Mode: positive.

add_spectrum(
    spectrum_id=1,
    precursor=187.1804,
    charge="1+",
    msms=[(70.0653, 2), (71.0858, 10, "C5H11+ (piece *CCCCC)"), (72.0810, 52, "C4H10N+ (piece *CCCCN)"), (84.0809, 6), (86.0965, 4), (89.1074, 2, "C4H13N2+ (piece *NCCCCN)"), (90.9477, 1), (99.0804, 15, "C6H11O+ (piece *C(=O)CCCCC)"), (116.1069, 3, "C6H14NO+ (piece *NC(=O)CCCCC)"), (118.0650, 1), (123.9454, 2), (128.1069, 4, "C7H14NO+ (piece *CNC(=O)CCCCC)"), (129.1019, 1), (146.0600, 3), (146.1176, 2), (146.9613, 1), (163.9402, 1), (170.1539, 100, "C10H20NO+"), (187.1804, 22, "C10H23N2O+ precursor")]
)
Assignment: putrescine-C6:0, C10H22N2O, [M+H]+, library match (level 2). SMILES CCCCCC(=O)NCCCCN. RT 7.7 min.

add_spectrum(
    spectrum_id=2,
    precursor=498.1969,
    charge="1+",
    msms=[(70.0654, 1), (79.0543, 3), (81.0336, 2), (89.0385, 1), (98.0600, 3), (117.0334, 7, "C8H5O+"), (124.0757, 2), (125.0597, 13, "C7H9O2+"), (142.0863, 32, "C7H12NO2+"), (145.0284, 41, "C9H5O2+"), (149.0597, 3), (160.0968, 14, "C7H14NO3+"), (177.0546, 100, "C10H9O3+"), (193.0321, 1), (321.0969, 2), (322.1490, 1), (339.1070, 1), (480.1865, 2), (498.1969, 6, "C23H32NO11+ precursor")]
)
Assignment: The ion is C23H32NO11+. Class: Cinnamic acids and derivatives. RT 7.7 min.

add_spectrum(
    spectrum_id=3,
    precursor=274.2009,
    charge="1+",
    msms=[(70.0653, 1), (71.0494, 3), (79.0544, 9, "C6H7+"), (81.0336, 2), (81.0700, 10, "C6H9+"), (83.0493, 2), (83.0856, 2), (84.0809, 27, "C5H10N+"), (91.0542, 2), (93.0698, 4, "C7H9+"), (95.0491, 3), (95.0855, 8, "C7H11+"), (97.0648, 5, "C6H9O+"), (97.1012, 9, "C7H13+"), (105.0699, 2), (107.0855, 8, "C8H11+"), (109.1013, 3), (119.0854, 2), (121.1011, 3), (123.0440, 2), (123.0803, 1), (123.1168, 2), (124.1121, 1), (125.0960, 5, "C8H13O+"), (135.1167, 3), (136.0618, 2), (140.1071, 1), (142.1226, 12, "C8H16NO+"), (153.1280, 2), (186.1127, 1), (196.1697, 3), (212.2010, 100, "C13H26NO+"), (214.1799, 2), (238.1802, 8, "C14H24NO2+"), (256.1905, 21, "C14H26NO3+"), (274.2010, 62, "C14H28NO4+ precursor")]
)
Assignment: C14H28NO4+; most likely C14H27NO4 as [M+H]+. No structure assigned. RT 7.8 min.
Possible structures for C14H27NO4 [M+H]+ (probability): 15% CC1NC(CCCCCC(O)CC(=O)O)CCC1O (in silico); 85% not listed

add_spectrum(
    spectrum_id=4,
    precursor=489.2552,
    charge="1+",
    msms=[(70.0654, 7, "C4H8N+"), (72.0810, 100, "C4H10N+"), (84.0444, 18, "C4H6NO+"), (84.0809, 9, "C5H10N+"), (86.0965, 8, "C5H12N+"), (102.0549, 21, "C4H8NO2+"), (116.0706, 3), (129.1020, 2), (138.0912, 1), (144.0655, 26, "C6H10NO3+"), (156.1021, 3), (162.0761, 58, "C6H12NO4+"), (177.0548, 1), (183.1130, 10, "C9H15N2O2+"), (201.1232, 45, "C9H17N2O3+"), (211.1079, 2), (229.1182, 66, "C10H17N2O4+"), (243.1340, 4), (261.1443, 61, "C11H21N2O5+"), (309.1879, 1), (327.1420, 1), (328.1861, 10, "C15H26N3O5+"), (447.3453, 1), (489.2611, 4, "C21H37N4O9+ precursor")]
)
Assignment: C21H37N4O9+; most likely C21H36N4O9 as [M+H]+. No structure assigned. RT 7.8 min.

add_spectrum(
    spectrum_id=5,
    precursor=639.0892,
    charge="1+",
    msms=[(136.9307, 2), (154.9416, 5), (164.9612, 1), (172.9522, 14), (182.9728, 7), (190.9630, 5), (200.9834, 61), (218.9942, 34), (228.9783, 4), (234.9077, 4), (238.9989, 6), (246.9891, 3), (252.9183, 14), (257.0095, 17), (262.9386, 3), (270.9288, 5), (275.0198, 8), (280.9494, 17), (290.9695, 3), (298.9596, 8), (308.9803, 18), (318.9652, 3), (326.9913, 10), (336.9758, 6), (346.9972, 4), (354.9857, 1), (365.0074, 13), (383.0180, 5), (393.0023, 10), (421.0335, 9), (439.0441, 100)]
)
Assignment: Unassigned. RT 7.8 min.

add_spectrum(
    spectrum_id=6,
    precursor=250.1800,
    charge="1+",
    msms=[(91.0542, 100, "C7H7+"), (158.1176, 29, "C8H16NO2+"), (250.1800, 97, "C15H24NO2+ precursor")]
)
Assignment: The ion is C15H24NO2+. RT 7.8 min.
Possible structures (probability): 9% C[N+](C)(CCCCCC(=O)O)Cc1ccccc1 as [M]+ (in silico); 4% CCOC(=O)C[N+](CC)(CC)Cc1ccccc1 as [M]+ (in silico); 4% 1-phenylmethoxy-3-piperidin-1-ylpropan-2-ol, OC(COCc1ccccc1)CN1CCCCC1 as [M+H]+; 83% not listed

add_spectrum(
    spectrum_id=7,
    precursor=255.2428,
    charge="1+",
    msms=[(72.0810, 80, "C4H10N+"), (84.0808, 2), (127.1118, 7, "C8H15O+"), (184.1696, 100, "C11H22NO+"), (255.2429, 38, "C15H31N2O+ precursor")]
)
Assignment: The ion is C15H31N2O+. RT 7.8 min.
Possible structures for C15H30N2O [M+H]+ (probability): 15% CCCCCCCC(=O)NCCCN1CCCC1 (in silico); 85% not listed

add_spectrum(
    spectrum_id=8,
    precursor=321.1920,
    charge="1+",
    msms=[(72.0811, 5), (89.1074, 1), (114.1026, 5, "C5H12N3+"), (115.0868, 2, "C5H11N2O+"), (117.0333, 4, "C8H5O+"), (128.1182, 18, "C6H14N3+"), (129.1022, 7, "C6H13N2O+"), (145.0284, 34, "C9H5O2+"), (149.0595, 2, "C9H9O2+"), (177.0547, 100, "C10H9O3+"), (190.0862, 2), (219.0173, 2), (237.0282, 3), (247.1439, 11, "C14H19N2O2+"), (248.1279, 11, "C14H18NO3+"), (265.1544, 5), (279.0380, 2), (290.1494, 4, "C15H20N3O3+"), (304.1648, 7, "C16H22N3O3+"), (321.1919, 60, "C16H25N4O3+ precursor")]
)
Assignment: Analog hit: Feruloyl agmatine | COc1cc(C=CC(=O)NCCCCN=C(N)N)ccc1O | [M+H]+ | delta +14.0157 | +CH2. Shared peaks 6, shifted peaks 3. Formula C16H24N4O3, [M+H]+. Treat the relationship as a lead only. RT 7.9 min.

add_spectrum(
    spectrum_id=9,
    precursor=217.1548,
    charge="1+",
    msms=[(71.0858, 14), (84.0445, 52, "C4H6NO+"), (85.0284, 2, "C4H5O2+"), (88.1121, 100, "C5H14N+"), (102.0550, 2), (130.0499, 21, "C5H8NO3+"), (171.1492, 16, "C9H19N2O+"), (172.1339, 1, "C9H18NO2+"), (200.1281, 76, "C10H18NO3+"), (217.1548, 15, "C10H21N2O3+ precursor")]
)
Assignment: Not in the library, but it fragments like Theanine (CCNC(=O)CCC(N)C(=O)O) offset by +42.0470 = +C3H6. 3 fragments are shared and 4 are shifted. That gives C10H20N2O3 ([M+H]+). The scaffold is a hypothesis. RT 7.9 min.

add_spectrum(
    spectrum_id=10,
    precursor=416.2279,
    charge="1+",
    msms=[(79.0543, 1), (81.0700, 18, "C6H9+"), (84.0809, 15, "C5H10N+"), (85.0650, 1), (86.0965, 2), (87.0442, 2), (95.0856, 3), (99.0441, 19, "C5H7O2+"), (101.0233, 1), (102.0914, 14, "C5H12NO+"), (115.0390, 13, "C5H7O3+"), (123.1168, 32, "C9H15+"), (145.0496, 3), (159.0653, 40, "C7H11O4+"), (176.0918, 4), (202.1074, 5, "C9H16NO4+"), (216.1232, 100, "C10H18NO4+"), (242.1387, 4, "C12H20NO4+"), (298.2004, 1), (416.2281, 48, "C20H34NO8+ precursor")]
)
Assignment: C20H34NO8+; most likely C20H33NO8 as [M+H]+. No structure assigned. RT 7.9 min.
Possible structures for C20H33NO8 [M+H]+ (probability): 18% COC(=O)CCC(=O)OCCN1C(C)(C)CC(OC(=O)CCC(=O)O)CC1(C)C (in silico); 82% not listed

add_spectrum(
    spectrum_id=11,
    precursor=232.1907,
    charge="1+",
    msms=[(70.0654, 1, "C4H8N+"), (71.0495, 2, "C4H7O+"), (72.0811, 1), (79.0544, 3, "C6H7+"), (81.0700, 16, "C6H9+"), (83.0857, 9, "C6H11+"), (84.0809, 2, "C5H10N+"), (85.0647, 2, "C5H9O+"), (91.0544, 2, "C7H7+"), (93.0698, 2, "C7H9+"), (95.0855, 20, "C7H11+"), (97.0649, 2, "C6H9O+"), (97.1012, 5, "C7H13+"), (98.0965, 1), (105.0699, 2, "C8H9+"), (107.0857, 2, "C8H11+"), (109.0646, 1), (109.1013, 3, "C8H13+"), (112.1120, 2, "C7H14N+"), (119.0856, 4, "C9H11+"), (121.1012, 1), (123.0806, 2, "C8H11O+"), (133.1011, 2, "C10H13+"), (135.1169, 1, "C10H15+"), (137.1326, 3, "C10H17+"), (161.1326, 6, "C12H17+"), (168.1748, 2, "C11H22N+"), (170.1904, 30, "C11H24N+"), (172.1696, 5, "C10H22NO+"), (173.0963, 1), (178.1593, 2, "C12H20N+"), (179.1426, 1), (196.1697, 33, "C12H22NO+"), (214.1802, 18, "C12H24NO2+"), (214.2156, 1), (232.1908, 100, "C12H26NO3+ precursor")]
)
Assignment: The ion is C12H26NO3+. RT 8.0 min.

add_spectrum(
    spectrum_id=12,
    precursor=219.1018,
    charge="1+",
    msms=[(72.0810, 12), (89.1074, 1), (103.0542, 13, "C8H7+"), (129.0699, 2), (131.0492, 100, "C9H7O+"), (131.0854, 3), (141.0698, 2), (157.0651, 2), (158.0725, 1), (159.0806, 2), (169.0647, 1), (172.9531, 2), (174.0675, 4), (186.0674, 2), (189.0911, 7, "C12H13O2+"), (200.2006, 1), (201.0908, 3), (202.1226, 39), (219.1019, 7, "C13H15O3+ precursor")]
)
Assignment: The ion is C13H15O3+. RT 8.0 min.
Possible structures for C13H14O3 [M+H]+ (probability): 11% O=C(C=Cc1ccccc1)OCC=CCO (in silico); 4% [(E)-3-phenylprop-2-enoyl] 2-methylpropanoate, CC(C)C(=O)OC(=O)C=Cc1ccccc1; 85% not listed

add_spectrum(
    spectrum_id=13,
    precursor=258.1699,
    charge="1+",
    msms=[(81.0701, 2), (84.0809, 100, "C5H10N+"), (123.1168, 3), (144.1020, 70, "C7H14NO2+"), (240.1962, 2), (258.1699, 83, "C13H24NO4+ precursor")]
)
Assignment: The ion is C13H24NO4+. RT 8.0 min.

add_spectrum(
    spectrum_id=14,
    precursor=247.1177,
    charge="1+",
    msms=[(81.0338, 2), (81.0700, 1), (84.0810, 1), (85.0287, 1), (85.0649, 100, "C5H9O+"), (97.0285, 37, "C5H5O2+"), (99.0440, 2), (102.0550, 2), (109.0284, 2), (127.0390, 7, "C6H7O3+"), (144.0811, 2), (145.0495, 3), (170.0344, 1), (181.0860, 20, "C10H13O3+"), (226.0779, 2), (247.1195, 2, "C11H19O6+ precursor")]
)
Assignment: The ion is C11H19O6+. RT 8.1 min.

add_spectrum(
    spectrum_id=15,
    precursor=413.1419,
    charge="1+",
    msms=[(70.0655, 1), (74.0603, 2, "C3H8NO+"), (84.0810, 1), (85.0285, 1, "C4H5O2+"), (86.0965, 1), (102.0549, 1, "C4H8NO2+"), (119.0354, 1, "C5H3N4+"), (120.0656, 11, "C4H10NO3+ (piece *NC(C(=O)O)C(C)O)"), (136.0618, 100, "C5H6N5+ protonated adenine"), (162.0411, 72, "C6H4N5O+"), (251.0894, 1), (268.1030, 2), (281.0989, 53, "C10H13N6O4+ (piece *n1cnc2c(NC(=O)NC(C(=O)O)C(C)O)ncnc21)")]
)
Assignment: [M+H]+, C15H20N6O8, C1(n2cnc3c(NC(=O)NC(C(=O)O)C(C)O)ncnc32)OC(CO)C(O)C1O, N6-Threonylcarbamoyladenosine [level 2]. RT 8.1 min.

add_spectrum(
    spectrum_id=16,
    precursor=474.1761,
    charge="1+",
    msms=[(81.0701, 1), (84.0809, 3), (85.0285, 2), (86.0965, 1), (89.0386, 1), (99.0442, 1), (117.0335, 6, "C8H5O+"), (123.1167, 1), (145.0285, 36, "C9H5O2+"), (145.0649, 5, "C10H9O+"), (149.0598, 2), (159.0653, 2), (162.0550, 1), (177.0547, 100, "C10H9O3+"), (188.0708, 1), (216.1234, 4, "C10H18NO4+"), (312.1224, 15, "C18H18NO4+"), (447.3482, 1)]
)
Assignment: The ion is C24H28NO9+. RT 8.1 min.

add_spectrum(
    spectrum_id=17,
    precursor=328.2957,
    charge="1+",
    msms=[(70.0654, 28, "C4H8N+"), (72.0810, 17, "C4H10N+"), (81.0699, 6, "C6H9+"), (84.0809, 53, "C5H10N+"), (86.0601, 4, "C4H8NO+"), (95.0856, 2), (98.0965, 8, "C6H12N+"), (99.0438, 2), (102.0914, 4, "C5H12NO+"), (109.1012, 2), (110.0966, 3, "C7H12N+"), (112.1121, 53, "C7H14N+"), (115.1228, 4, "C6H15N2+"), (123.1168, 6, "C9H15+"), (127.1117, 12, "C8H15O+"), (128.1069, 9, "C7H14NO+"), (129.1387, 11, "C7H17N2+"), (143.0943, 3), (145.0495, 3), (177.0544, 2), (184.1690, 8, "C11H22NO+"), (196.1696, 8, "C12H22NO+"), (198.1853, 43, "C12H24NO+"), (202.1073, 6), (215.2119, 5, "C12H27N2O+"), (227.2118, 4, "C13H27N2O+"), (241.2275, 29, "C14H29N2O+"), (253.2269, 2), (254.2113, 14, "C15H28NO2+"), (255.2429, 44, "C15H31N2O+"), (267.2422, 3, "C16H31N2O+"), (272.2694, 62, "C15H34N3O+"), (310.2379, 2), (310.2848, 25, "C18H36N3O+"), (311.2679, 5, "C18H35N2O2+"), (328.2954, 100, "C18H38N3O2+ precursor")]
)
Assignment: Tentative composition C18H38N3O2+. RT 8.1 min.

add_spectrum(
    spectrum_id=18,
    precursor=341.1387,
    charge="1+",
    msms=[(129.0699, 6, "C10H9+"), (133.0285, 7, "C8H5O2+"), (137.0598, 100, "C8H9O2+"), (151.0754, 6, "C9H11O2+"), (174.0678, 7), (175.0753, 22, "C11H11O2+"), (177.0549, 6, "C10H9O3+"), (187.0755, 34, "C12H11O2+"), (189.0911, 15, "C12H13O2+"), (203.0855, 10, "C16H11+"), (211.0754, 18, "C14H11O2+"), (217.0862, 16, "C13H13O3+"), (219.0807, 6, "C16H11O+"), (231.0806, 15, "C17H11O+"), (239.0703, 17, "C15H11O3+"), (240.0784, 8), (247.0754, 7, "C17H11O2+"), (248.0832, 17, "C17H12O2+•"), (251.1086, 6), (255.0652, 10, "C15H11O4+"), (256.0733, 7), (259.0756, 9, "C18H11O2+"), (263.1065, 23, "C18H15O2+"), (266.1173, 15), (270.0884, 28, "C16H14O4+•"), (271.0962, 41, "C16H15O4+"), (276.0782, 13, "C18H12O3+•"), (279.1009, 12, "C18H15O3+"), (283.0959, 12, "C17H15O4+"), (291.1011, 63, "C19H15O3+"), (293.0812, 6, "C18H13O4+"), (296.1031, 9), (308.1039, 8), (311.1270, 11, "C19H19O4+"), (323.1277, 37, "C20H19O4+"), (341.1400, 16, "C20H21O5+ precursor")]
)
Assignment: The ion is C20H21O5+. RT 8.1 min.

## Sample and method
Organism or sample type: Solanum lycopersicum
Acquired on: Q Exactive
This injection: material: Seedling; extract: methanol-water (1:1); time: 1 days post planting; method: Scherzo column, positive ESI, Q Exactive
Project: Tomato Endophyte Positive Mode
